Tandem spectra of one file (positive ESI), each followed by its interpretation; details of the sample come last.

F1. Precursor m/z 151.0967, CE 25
68.943 9
89.060 100 C4H9O2+ (loss of C2H6O2)
100.024 4
100.076 4
108.039 7
109.969 3
110.035 4
117.044 9
127.980 6
128.019 4
134.096 4
-> Likely formula C6H14O4 ([M+H]+, ion C6H15O4+). (p = 0.93).
Structure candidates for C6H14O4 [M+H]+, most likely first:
- Triethylene glycol, OCCOCCOCCO (0.46)
- something else (0.54)

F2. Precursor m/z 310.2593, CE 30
55.054 7 C4H7+
57.070 14 C4H9+
59.049 53 C3H7O+
69.070 3
72.044 7
75.044 5 C3H7O2+
80.948 8
83.086 5 C6H11+
84.960 4
85.028 6 C4H5O2+
87.044 17 C4H7O2+
89.060 4 C4H9O2+
101.096 4
103.076 100 C5H11O2+
131.107 6 C7H15O2+ (loss of C8H21NO3)
173.078 14
178.226 9
189.044 10
207.054 9
229.036 4
247.002 3
268.299 5
-> Likely formula C15H32O5 ([M+NH4]+, ion C15H36NO5+). (p = 0.92).
Structure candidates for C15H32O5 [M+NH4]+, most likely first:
- CCCCOCCOCCOCOCCOCCCC (in silico) (0.19)
- something else (0.81)

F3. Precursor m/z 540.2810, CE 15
101.060 3
301.217 100 C20H29O2+
347.223 4
-> Likely formula C27H38O10 ([M+NH4]+, ion C27H42NO10+). (p = 0.96).

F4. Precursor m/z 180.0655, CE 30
56.965 15
57.935 4
95.049 9 C6H7O+ (loss of C3H3NO2)
105.034 100 C7H5O+ (loss of C2H5NO2)
106.037 5
116.972 27
124.050 15
138.066 3
139.988 18
142.061 7
-> Ion formula C9H10NO3+; adduct and structure open. (p = 1.00).

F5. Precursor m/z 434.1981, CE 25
89.060 1
152.032 5 C5H7NNaO3+
178.227 3
186.020 30 C5H9NNaO3S+
322.975 4
323.973 1
340.985 2
346.182 3 C18H29NNaO2S+ (loss of C3H4O3)
366.020 2
375.043 2
392.188 3 C19H31NNaO4S+ (loss of C2H2O)
393.016 7
393.055 1
394.014 5
411.027 7
412.025 10
434.198 100 precursor
-> Likely formula C21H33NO5S ([M+Na]+, ion C21H33NNaO5S+). (p = 0.97).

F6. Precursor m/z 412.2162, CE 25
76.022 7 C2H6NS+
80.948 4
91.054 4
105.070 4
118.033 9 C4H8NOS+
119.086 8 C9H11+
122.027 100 C3H8NO2S+
130.050 28 C5H8NO3+
133.101 8 C10H13+
146.027 13 C5H8NO2S+
147.080 4
147.117 4
164.038 54 C5H10NO3S+
189.164 21 C14H21+
203.180 4
219.068 5
231.175 7 C16H23O+ (loss of C5H11NO4S)
389.045 5
390.048 4
-> Likely formula C21H33NO5S ([M+H]+, ion C21H34NO5S+). (p = 0.90).
Structure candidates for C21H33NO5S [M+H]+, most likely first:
- CCCCCCCC=CC=CC=CC(CC(=O)O)SCC(NC(C)=O)C(=O)O (in silico) (0.14)
- CCCCCC=CC=CC=CC(CCCC(=O)O)SCC(NC(C)=O)C(=O)O (in silico) (0.03)
- something else (0.83)

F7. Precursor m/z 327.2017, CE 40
80.948 7
87.044 4 C4H7O2+
89.060 100 C4H9O2+ (piece *CCOCCO)
98.984 8
130.086 5
133.086 8 C6H13O3+ (piece *CCOCCOCCO)
252.910 4
270.920 4
280.905 3
296.295 5
-> C14H30O8, seen as [M+H]+; assigned to heptaethylene glycol, OCCOCCOCCOCCOCCOCCOCCO. (p = 0.96).
Structure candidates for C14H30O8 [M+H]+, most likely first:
- heptaethylene glycol, OCCOCCOCCOCCOCCOCCOCCO (0.96)
- something else (0.04)

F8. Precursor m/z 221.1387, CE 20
63.068 5
87.044 5 C4H7O2+ (loss of C6H14O3)
89.060 100 C4H9O2+ (loss of C6H12O3)
90.977 93
92.983 5
96.919 4
100.954 5
109.101 6 C8H13+ (loss of C2H8O5)
119.030 5
119.086 5 C9H11+ (loss of CH10O5)
133.086 31 C6H13O3+ (loss of C4H8O2)
154.110 5
156.970 6
161.096 6
161.133 6
163.112 5
165.055 6
175.028 7
175.112 6
179.107 5
203.145 5
-> Likely formula C10H20O5 ([M+H]+, ion C10H21O5+). Class: Organooxygen compounds. (p = 0.90).
Structure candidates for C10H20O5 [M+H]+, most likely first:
- 15-Crown-5, C1COCCOCCOCCOCCO1 (0.38)
- something else (0.62)

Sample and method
Study organism: Homo sapiens
Study: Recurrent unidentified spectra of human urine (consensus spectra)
